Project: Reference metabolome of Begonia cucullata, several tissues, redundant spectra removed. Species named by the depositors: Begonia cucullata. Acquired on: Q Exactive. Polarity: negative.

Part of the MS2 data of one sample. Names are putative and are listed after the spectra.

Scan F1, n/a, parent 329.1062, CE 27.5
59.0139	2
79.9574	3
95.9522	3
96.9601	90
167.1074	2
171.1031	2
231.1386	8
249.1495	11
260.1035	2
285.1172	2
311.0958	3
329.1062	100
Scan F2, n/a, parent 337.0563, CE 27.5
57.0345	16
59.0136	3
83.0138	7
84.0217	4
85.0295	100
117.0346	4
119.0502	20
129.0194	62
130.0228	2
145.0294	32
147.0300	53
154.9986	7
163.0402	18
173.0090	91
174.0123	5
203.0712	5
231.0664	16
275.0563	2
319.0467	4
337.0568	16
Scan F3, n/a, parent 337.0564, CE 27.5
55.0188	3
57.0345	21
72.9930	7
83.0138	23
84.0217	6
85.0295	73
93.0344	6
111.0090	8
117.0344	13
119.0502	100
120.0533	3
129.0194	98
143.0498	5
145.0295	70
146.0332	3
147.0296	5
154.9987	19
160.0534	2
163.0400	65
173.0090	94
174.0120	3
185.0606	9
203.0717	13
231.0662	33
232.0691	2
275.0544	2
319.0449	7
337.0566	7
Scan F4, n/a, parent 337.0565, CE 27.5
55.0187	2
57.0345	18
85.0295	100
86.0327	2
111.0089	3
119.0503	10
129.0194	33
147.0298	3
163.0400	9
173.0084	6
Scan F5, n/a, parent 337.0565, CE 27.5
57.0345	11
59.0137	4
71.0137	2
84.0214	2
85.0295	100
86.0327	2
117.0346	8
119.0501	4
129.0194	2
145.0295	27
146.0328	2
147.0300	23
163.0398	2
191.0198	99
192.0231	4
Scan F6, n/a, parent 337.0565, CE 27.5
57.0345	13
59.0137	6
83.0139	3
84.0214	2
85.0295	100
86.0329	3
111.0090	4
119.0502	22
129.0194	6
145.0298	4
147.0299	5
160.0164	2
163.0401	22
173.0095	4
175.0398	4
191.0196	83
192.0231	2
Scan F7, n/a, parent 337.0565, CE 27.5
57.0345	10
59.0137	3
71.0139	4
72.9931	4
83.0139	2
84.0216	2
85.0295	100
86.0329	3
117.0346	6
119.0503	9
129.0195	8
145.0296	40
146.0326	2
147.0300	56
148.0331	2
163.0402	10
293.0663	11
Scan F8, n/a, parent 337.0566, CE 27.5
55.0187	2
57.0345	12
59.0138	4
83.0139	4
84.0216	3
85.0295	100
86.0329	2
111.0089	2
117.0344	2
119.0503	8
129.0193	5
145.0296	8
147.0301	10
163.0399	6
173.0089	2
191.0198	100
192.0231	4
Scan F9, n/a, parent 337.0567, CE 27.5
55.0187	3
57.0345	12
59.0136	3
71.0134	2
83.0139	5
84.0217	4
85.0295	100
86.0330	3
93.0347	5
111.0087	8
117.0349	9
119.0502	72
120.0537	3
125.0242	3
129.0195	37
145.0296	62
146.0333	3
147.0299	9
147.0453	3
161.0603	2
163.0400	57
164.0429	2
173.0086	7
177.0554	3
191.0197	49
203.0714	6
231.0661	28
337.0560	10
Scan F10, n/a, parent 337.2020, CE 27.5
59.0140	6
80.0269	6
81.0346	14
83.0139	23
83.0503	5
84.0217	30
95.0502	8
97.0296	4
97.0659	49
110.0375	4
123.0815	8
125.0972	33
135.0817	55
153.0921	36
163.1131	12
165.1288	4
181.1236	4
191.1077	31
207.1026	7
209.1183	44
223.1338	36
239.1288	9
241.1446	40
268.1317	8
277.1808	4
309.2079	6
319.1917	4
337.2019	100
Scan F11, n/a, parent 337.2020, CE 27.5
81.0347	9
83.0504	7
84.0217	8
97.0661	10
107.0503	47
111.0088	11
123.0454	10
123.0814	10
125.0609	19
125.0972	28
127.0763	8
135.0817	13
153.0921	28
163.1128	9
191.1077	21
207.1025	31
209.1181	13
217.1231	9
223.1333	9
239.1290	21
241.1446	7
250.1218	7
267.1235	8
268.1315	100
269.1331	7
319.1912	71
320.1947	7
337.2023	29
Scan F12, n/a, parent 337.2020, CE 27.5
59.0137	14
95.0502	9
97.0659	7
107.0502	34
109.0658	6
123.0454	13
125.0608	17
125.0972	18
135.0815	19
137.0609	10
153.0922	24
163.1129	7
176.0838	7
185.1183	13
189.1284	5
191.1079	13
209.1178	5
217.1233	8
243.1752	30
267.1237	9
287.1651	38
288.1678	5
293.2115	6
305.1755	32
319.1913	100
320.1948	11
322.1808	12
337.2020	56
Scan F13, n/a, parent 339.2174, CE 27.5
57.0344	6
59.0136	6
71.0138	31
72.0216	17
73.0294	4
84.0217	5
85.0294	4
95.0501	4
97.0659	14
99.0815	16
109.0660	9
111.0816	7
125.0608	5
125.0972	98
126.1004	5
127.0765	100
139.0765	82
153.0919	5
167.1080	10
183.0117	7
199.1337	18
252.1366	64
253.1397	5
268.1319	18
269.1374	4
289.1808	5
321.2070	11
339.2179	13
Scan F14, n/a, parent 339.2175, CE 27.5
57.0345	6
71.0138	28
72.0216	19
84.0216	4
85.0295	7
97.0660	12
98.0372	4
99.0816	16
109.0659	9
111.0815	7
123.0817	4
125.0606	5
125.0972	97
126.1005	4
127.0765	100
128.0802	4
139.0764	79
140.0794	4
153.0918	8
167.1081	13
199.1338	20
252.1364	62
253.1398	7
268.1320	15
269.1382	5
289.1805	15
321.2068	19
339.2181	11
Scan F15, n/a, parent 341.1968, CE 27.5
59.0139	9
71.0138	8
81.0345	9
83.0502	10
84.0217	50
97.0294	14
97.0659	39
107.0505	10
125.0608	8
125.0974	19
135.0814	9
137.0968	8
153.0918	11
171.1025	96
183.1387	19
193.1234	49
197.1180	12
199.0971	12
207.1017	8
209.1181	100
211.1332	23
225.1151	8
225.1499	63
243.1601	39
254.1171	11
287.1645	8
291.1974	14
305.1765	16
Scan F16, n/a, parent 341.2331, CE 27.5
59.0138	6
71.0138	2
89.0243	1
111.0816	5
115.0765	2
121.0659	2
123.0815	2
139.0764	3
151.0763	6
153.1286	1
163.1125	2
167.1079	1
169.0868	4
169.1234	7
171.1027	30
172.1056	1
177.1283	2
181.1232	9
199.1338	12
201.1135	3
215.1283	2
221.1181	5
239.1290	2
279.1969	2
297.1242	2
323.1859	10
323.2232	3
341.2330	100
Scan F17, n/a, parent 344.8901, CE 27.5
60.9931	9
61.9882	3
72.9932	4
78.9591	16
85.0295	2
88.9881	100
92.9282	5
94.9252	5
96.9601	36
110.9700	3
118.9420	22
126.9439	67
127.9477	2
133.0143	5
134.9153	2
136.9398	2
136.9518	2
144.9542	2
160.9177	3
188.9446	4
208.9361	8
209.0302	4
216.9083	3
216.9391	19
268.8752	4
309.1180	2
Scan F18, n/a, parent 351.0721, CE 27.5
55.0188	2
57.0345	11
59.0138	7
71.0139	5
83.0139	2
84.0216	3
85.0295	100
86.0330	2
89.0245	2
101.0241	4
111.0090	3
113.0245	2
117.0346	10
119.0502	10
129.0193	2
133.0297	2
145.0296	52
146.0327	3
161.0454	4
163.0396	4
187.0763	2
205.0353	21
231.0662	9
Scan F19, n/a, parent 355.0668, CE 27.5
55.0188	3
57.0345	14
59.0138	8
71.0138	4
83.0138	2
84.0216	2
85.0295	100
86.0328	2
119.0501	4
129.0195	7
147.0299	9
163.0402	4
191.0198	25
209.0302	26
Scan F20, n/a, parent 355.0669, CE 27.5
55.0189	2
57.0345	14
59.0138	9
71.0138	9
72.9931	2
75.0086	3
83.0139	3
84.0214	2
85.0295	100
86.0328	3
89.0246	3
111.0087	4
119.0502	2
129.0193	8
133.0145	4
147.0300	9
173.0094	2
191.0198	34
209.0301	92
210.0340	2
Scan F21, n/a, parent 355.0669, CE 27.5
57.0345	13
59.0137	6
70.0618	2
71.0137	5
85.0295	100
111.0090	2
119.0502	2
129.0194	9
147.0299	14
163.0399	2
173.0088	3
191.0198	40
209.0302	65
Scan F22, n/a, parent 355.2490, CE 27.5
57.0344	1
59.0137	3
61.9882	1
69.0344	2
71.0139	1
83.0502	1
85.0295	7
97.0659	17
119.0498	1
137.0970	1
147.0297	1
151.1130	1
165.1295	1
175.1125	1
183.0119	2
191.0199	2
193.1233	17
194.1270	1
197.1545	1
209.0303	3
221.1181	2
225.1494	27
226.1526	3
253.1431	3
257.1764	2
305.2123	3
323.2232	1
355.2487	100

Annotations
F1 (329.1062): Ion C15H21O6S-, likely [M-H]- of C15H22O6S; structure open.
Peak assignments: 96.9601 = HO4S- | 249.1495 = C15H21O3- (loss of SO3) | 329.1062 = C15H21O6S- (precursor)
F2 (337.0563): Ion C15H13O9-, likely [M-H]- of C15H14O9; structure open. (p = 0.95).
Peak assignments: 57.0345 = C3H5O- | 83.0138 = C4H3O2- | 85.0295 = C4H5O2- | 117.0346 = C8H5O- | 119.0502 = C8H7O- | 129.0194 = C5H5O4- | 145.0294 = C9H5O2- | 147.0300 = C5H7O5- | 163.0402 = C9H7O3- | 173.0090 = C6H5O6- | 203.0712 = C12H11O3- | 231.0664 = C13H11O4- | 319.0467 = C15H11O8- (loss of H2O) | 337.0568 = C15H13O9- (precursor)
Possible structures for C15H14O9 [M-H]- (probability): O=C(C=Cc1ccc(O)cc1)OC(C(=O)O)C1OC(=O)C(O)C1O (in silico) (7%) | O=C(O)CC(C(=O)O)C(OC(=O)C=Cc1ccc(O)cc1)C(=O)O (4%) | O=C(O)CC(CC(=O)O)(OC(=O)C=Cc1ccc(O)cc1)C(=O)O (in silico) (4%) | other (85%)
F3 (337.0564): The ion is C15H13O9-.
Peak assignments: 57.0345 = C3H5O- | 72.9930 = C2HO3- | 83.0138 = C4H3O2- | 85.0295 = C4H5O2- | 93.0344 = C6H5O- | 111.0090 = C5H3O3- | 117.0344 = C8H5O- | 119.0502 = C8H7O- | 129.0194 = C5H5O4- | 143.0498 = C10H7O- | 145.0295 = C9H5O2- | 147.0296 = C5H7O5- | 163.0400 = C9H7O3- | 173.0090 = C6H5O6- | 185.0606 = C12H9O2- | 203.0717 = C12H11O3- | 231.0662 = C13H11O4- | 337.0566 = C15H13O9- (precursor)
F4 (337.0565): Ion C15H13O9-, likely [M-H]- of C15H14O9; structure open.
Peak assignments: 57.0345 = C3H5O- | 85.0295 = C4H5O2- | 119.0503 = C8H7O- | 129.0194 = C5H5O4- | 163.0400 = C9H7O3-
Possible structures for C15H14O9 [M-H]- (probability): O=C(C=Cc1ccc(O)cc1)OC(C(=O)O)C1OC(=O)C(O)C1O (in silico) (7%) | O=C(O)CC(C(=O)O)C(OC(=O)C=Cc1ccc(O)cc1)C(=O)O (4%) | O=C(O)CC(CC(=O)O)(OC(=O)C=Cc1ccc(O)cc1)C(=O)O (in silico) (4%) | other (85%)
F5 (337.0565): The ion is C15H13O9-. (p = 1.00).
Peak assignments: 57.0345 = C3H5O- | 59.0137 = C2H3O2- | 85.0295 = C4H5O2- | 117.0346 = C8H5O- | 145.0295 = C9H5O2- | 147.0300 = C5H7O5- | 191.0198 = C6H7O7-
F6 (337.0565): Ion C15H13O9-, likely [M-H]- of C15H14O9; structure open. (p = 0.98).
Peak assignments: 57.0345 = C3H5O- | 59.0137 = C2H3O2- | 85.0295 = C4H5O2- | 119.0502 = C8H7O- | 129.0194 = C5H5O4- | 147.0299 = C5H7O5- | 163.0401 = C9H7O3- | 191.0196 = C6H7O7-
Possible structures for C15H14O9 [M-H]- (probability): O=C(C=Cc1ccc(O)cc1)OC(C(=O)O)C1OC(=O)C(O)C1O (in silico) (7%) | O=C(O)CC(C(=O)O)C(OC(=O)C=Cc1ccc(O)cc1)C(=O)O (4%) | O=C(O)CC(CC(=O)O)(OC(=O)C=Cc1ccc(O)cc1)C(=O)O (in silico) (4%) | other (85%)
F7 (337.0565): Ion C15H13O9-, likely [M-H]- of C15H14O9; structure open. (p = 0.98).
Peak assignments: 57.0345 = C3H5O- | 71.0139 = C3H3O2- | 85.0295 = C4H5O2- | 117.0346 = C8H5O- | 119.0503 = C8H7O- | 129.0195 = C5H5O4- | 145.0296 = C9H5O2- | 147.0300 = C5H7O5- | 163.0402 = C9H7O3-
Possible structures for C15H14O9 [M-H]- (probability): O=C(C=Cc1ccc(O)cc1)OC(C(=O)O)C1OC(=O)C(O)C1O (in silico) (7%) | O=C(O)CC(C(=O)O)C(OC(=O)C=Cc1ccc(O)cc1)C(=O)O (4%) | O=C(O)CC(CC(=O)O)(OC(=O)C=Cc1ccc(O)cc1)C(=O)O (in silico) (4%) | other (85%)
F8 (337.0566): Ion C15H13O9-, likely [M-H]- of C15H14O9; structure open.
Peak assignments: 57.0345 = C3H5O- | 59.0138 = C2H3O2- | 85.0295 = C4H5O2- | 119.0503 = C8H7O- | 129.0193 = C5H5O4- | 145.0296 = C9H5O2- | 147.0301 = C5H7O5- | 163.0399 = C9H7O3- | 191.0198 = C6H7O7-
Possible structures for C15H14O9 [M-H]- (probability): O=C(C=Cc1ccc(O)cc1)OC(C(=O)O)C1OC(=O)C(O)C1O (in silico) (7%) | O=C(O)CC(C(=O)O)C(OC(=O)C=Cc1ccc(O)cc1)C(=O)O (4%) | O=C(O)CC(CC(=O)O)(OC(=O)C=Cc1ccc(O)cc1)C(=O)O (in silico) (4%) | other (85%)
F9 (337.0567): The ion is C15H13O9-. (p = 1.00).
Peak assignments: 57.0345 = C3H5O- | 83.0139 = C4H3O2- | 85.0295 = C4H5O2- | 93.0347 = C6H5O- | 111.0087 = C5H3O3- | 117.0349 = C8H5O- | 119.0502 = C8H7O- | 129.0195 = C5H5O4- | 145.0296 = C9H5O2- | 147.0299 = C5H7O5- | 163.0400 = C9H7O3- | 173.0086 = C6H5O6- | 191.0197 = C6H7O7- | 203.0714 = C12H11O3- | 231.0661 = C13H11O4- | 337.0560 = C15H13O9- (precursor)
F10 (337.2020): Ion C19H29O5-, likely [M-H]- of C19H30O5; structure open.
Peak assignments: 59.0140 = C2H3O2- | 80.0269 = C5H4O-• | 81.0346 = C5H5O- | 83.0139 = C4H3O2- | 83.0503 = C5H7O- | 95.0502 = C6H7O- | 97.0296 = C5H5O2- | 97.0659 = C6H9O- | 123.0815 = C8H11O- | 125.0972 = C8H13O- | 135.0817 = C9H11O- | 153.0921 = C9H13O2- | 163.1131 = C11H15O- | 165.1288 = C11H17O- | 181.1236 = C11H17O2- | 191.1077 = C12H15O2- | 207.1026 = C12H15O3- | 209.1183 = C12H17O3- | 223.1338 = C13H19O3- | 239.1288 = C13H19O4- (loss of C6H10O) | 241.1446 = C13H21O4- (loss of C6H8O) | 268.1317 = C14H20O5-• | 277.1808 = C17H25O3- (loss of C2H4O2) | 309.2079 = C18H29O4- (loss of CO) | 319.1917 = C19H27O4- (loss of H2O) | 337.2019 = C19H29O5- (precursor)
F11 (337.2020): Ion C19H29O5-, likely [M-H]- of C19H30O5; structure open. (p = 1.00).
Peak assignments: 81.0347 = C5H5O- | 83.0504 = C5H7O- | 97.0661 = C6H9O- | 107.0503 = C7H7O- | 111.0088 = C5H3O3- | 123.0454 = C7H7O2- | 123.0814 = C8H11O- | 125.0609 = C7H9O2- | 125.0972 = C8H13O- | 127.0763 = C7H11O2- | 135.0817 = C9H11O- | 153.0921 = C9H13O2- | 163.1128 = C11H15O- | 191.1077 = C12H15O2- | 207.1025 = C12H15O3- | 209.1181 = C12H17O3- | 217.1231 = C14H17O2- | 239.1290 = C13H19O4- (loss of C6H10O) | 241.1446 = C13H21O4- (loss of C6H8O) | 267.1235 = C14H19O5- (loss of C5H10) | 268.1315 = C14H20O5-• | 319.1912 = C19H27O4- (loss of H2O) | 337.2023 = C19H29O5- (precursor)
F12 (337.2020): Ion C19H29O5-, likely [M-H]- of C19H30O5; structure open. Class: Fatty Acyls.
Peak assignments: 59.0137 = C2H3O2- | 95.0502 = C6H7O- | 97.0659 = C6H9O- | 107.0502 = C7H7O- | 109.0658 = C7H9O- | 123.0454 = C7H7O2- | 125.0608 = C7H9O2- | 125.0972 = C8H13O- | 135.0815 = C9H11O- | 137.0609 = C8H9O2- | 153.0922 = C9H13O2- | 163.1129 = C11H15O- | 185.1183 = C10H17O3- | 189.1284 = C13H17O- | 191.1079 = C12H15O2- | 217.1233 = C14H17O2- | 243.1752 = C17H23O- (loss of C2H6O4) | 267.1237 = C14H19O5- (loss of C5H10) | 287.1651 = C18H23O3- (loss of CH6O2) | 319.1913 = C19H27O4- (loss of H2O) | 337.2020 = C19H29O5- (precursor)
F13 (339.2174): Ion C19H31O5-, likely [M-H]- of C19H32O5; structure open. (p = 0.99).
Peak assignments: 57.0344 = C3H5O- | 59.0136 = C2H3O2- | 71.0138 = C3H3O2- | 85.0294 = C4H5O2- | 97.0659 = C6H9O- | 99.0815 = C6H11O- | 109.0660 = C7H9O- | 111.0816 = C7H11O- | 125.0608 = C7H9O2- | 125.0972 = C8H13O- | 127.0765 = C7H11O2- | 139.0765 = C8H11O2- | 153.0919 = C9H13O2- | 167.1080 = C10H15O2- | 199.1337 = C11H19O3- | 252.1366 = C14H20O4-• | 268.1319 = C14H20O5-• | 289.1808 = C18H25O3- (loss of CH6O2) | 321.2070 = C19H29O4- (loss of H2O) | 339.2179 = C19H31O5- (precursor)
F14 (339.2175): Ion C19H31O5-, likely [M-H]- of C19H32O5; structure open. (p = 0.99).
Peak assignments: 57.0345 = C3H5O- | 71.0138 = C3H3O2- | 85.0295 = C4H5O2- | 97.0660 = C6H9O- | 99.0816 = C6H11O- | 109.0659 = C7H9O- | 111.0815 = C7H11O- | 125.0606 = C7H9O2- | 125.0972 = C8H13O- | 127.0765 = C7H11O2- | 139.0764 = C8H11O2- | 153.0918 = C9H13O2- | 167.1081 = C10H15O2- | 199.1338 = C11H19O3- | 252.1364 = C14H20O4-• | 268.1320 = C14H20O5-• | 339.2181 = C19H31O5- (precursor)
F15 (341.1968): Ion C18H29O6-, likely [M-H]- of C18H30O6; structure open. (p = 0.98).
Peak assignments: 59.0139 = C2H3O2- | 71.0138 = C3H3O2- | 81.0345 = C5H5O- | 83.0502 = C5H7O- | 97.0294 = C5H5O2- | 97.0659 = C6H9O- | 107.0505 = C7H7O- | 125.0608 = C7H9O2- | 125.0974 = C8H13O- | 135.0814 = C9H11O- | 137.0968 = C9H13O- | 153.0918 = C9H13O2- | 171.1025 = C9H15O3- | 183.1387 = C11H19O2- | 193.1234 = C12H17O2- | 197.1180 = C11H17O3- | 199.0971 = C10H15O4- | 209.1181 = C12H17O3- | 225.1499 = C13H21O3- | 243.1601 = C13H23O4- (loss of C5H6O2) | 254.1171 = C13H18O5-• | 305.1765 = C18H25O4- (loss of 2 H2O)
F16 (341.2331): Ion C19H33O5-, likely [M-H]- of C19H34O5; structure open.
Peak assignments: 59.0138 = C2H3O2- | 71.0138 = C3H3O2- | 89.0243 = C3H5O3- | 111.0816 = C7H11O- | 115.0765 = C6H11O2- | 121.0659 = C8H9O- | 123.0815 = C8H11O- | 139.0764 = C8H11O2- | 151.0763 = C9H11O2- | 153.1286 = C10H17O- | 163.1125 = C11H15O- | 167.1079 = C10H15O2- | 169.0868 = C9H13O3- | 169.1234 = C10H17O2- | 171.1027 = C9H15O3- | 177.1283 = C12H17O- | 181.1232 = C11H17O2- | 199.1338 = C11H19O3- | 201.1135 = C10H17O4- | 239.1290 = C13H19O4- | 279.1969 = C17H27O3- (loss of C2H6O2) | 323.2232 = C19H31O4- (loss of H2O) | 341.2330 = C19H33O5- (precursor)
F17 (344.8901): Unassigned.
F18 (351.0721): The ion is C16H15O9-.
Peak assignments: 57.0345 = C3H5O- | 59.0138 = C2H3O2- | 71.0139 = C3H3O2- | 85.0295 = C4H5O2- | 101.0241 = C4H5O3- | 117.0346 = C8H5O- | 119.0502 = C8H7O- | 145.0296 = C9H5O2- | 161.0454 = C6H9O5- | 163.0396 = C9H7O3- | 205.0353 = C7H9O7- | 231.0662 = C13H11O4-
F19 (355.0668): C15H16O10, [M-H]-: Coumaroyl + C6H9O8 or an isomer (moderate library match). O=C(C=Cc1ccc(O)cc1)OC(C(=O)O)C(O)C(O)C(O)C(=O)O. Belongs to Organooxygen compounds.
Peak assignments: 85.0295 = C4H5O2- | 119.0501 = C8H7O- | 129.0195 = C5H5O4- | 147.0299 = C5H7O5- | 191.0198 = C6H7O7- | 209.0302 = C6H9O8-
F20 (355.0669): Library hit: Coumaroyl + C6H9O8; C15H16O10; [M-H]-; O=C(C=Cc1ccc(O)cc1)OC(C(=O)O)C(O)C(O)C(O)C(=O)O. Class: Organic oxygen compounds > Organooxygen compounds.
Peak assignments: 59.0138 = C2H3O2- acetate or sugar cross-ring ion | 71.0138 = C3H3O2- | 75.0086 = C2H3O3- | 85.0295 = C4H5O2- | 89.0246 = C3H5O3- | 111.0087 = C5H3O3- | 147.0300 = C5H7O5- | 191.0198 = C6H7O7- | 209.0301 = C6H9O8-
F21 (355.0669): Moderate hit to Coumaroyl + C6H9O8, O=C(C=Cc1ccc(O)cc1)OC(C(=O)O)C(O)C(O)C(O)C(=O)O; C15H16O10 as [M-H]-. The formula is firmer than the structure. (Organooxygen compounds).
Peak assignments: 85.0295 = C4H5O2- | 119.0502 = C8H7O- | 129.0194 = C5H5O4- | 147.0299 = C5H7O5- | 191.0198 = C6H7O7- | 209.0302 = C6H9O8-
F22 (355.2490): Ion C20H35O5-, likely [M-H]- of C20H36O5; structure open.
Peak assignments: 57.0344 = C3H5O- | 59.0137 = C2H3O2- | 69.0344 = C4H5O- | 83.0502 = C5H7O- | 85.0295 = C4H5O2- | 97.0659 = C6H9O- | 137.0970 = C9H13O- | 165.1295 = C11H17O- | 175.1125 = C12H15O- | 193.1233 = C12H17O2- | 197.1545 = C12H21O2- | 225.1494 = C13H21O3- | 257.1764 = C14H25O4- (loss of C6H10O) | 305.2123 = C19H29O3- (loss of CH6O2) | 323.2232 = C19H31O4- (loss of CH4O) | 355.2487 = C20H35O5- (precursor)
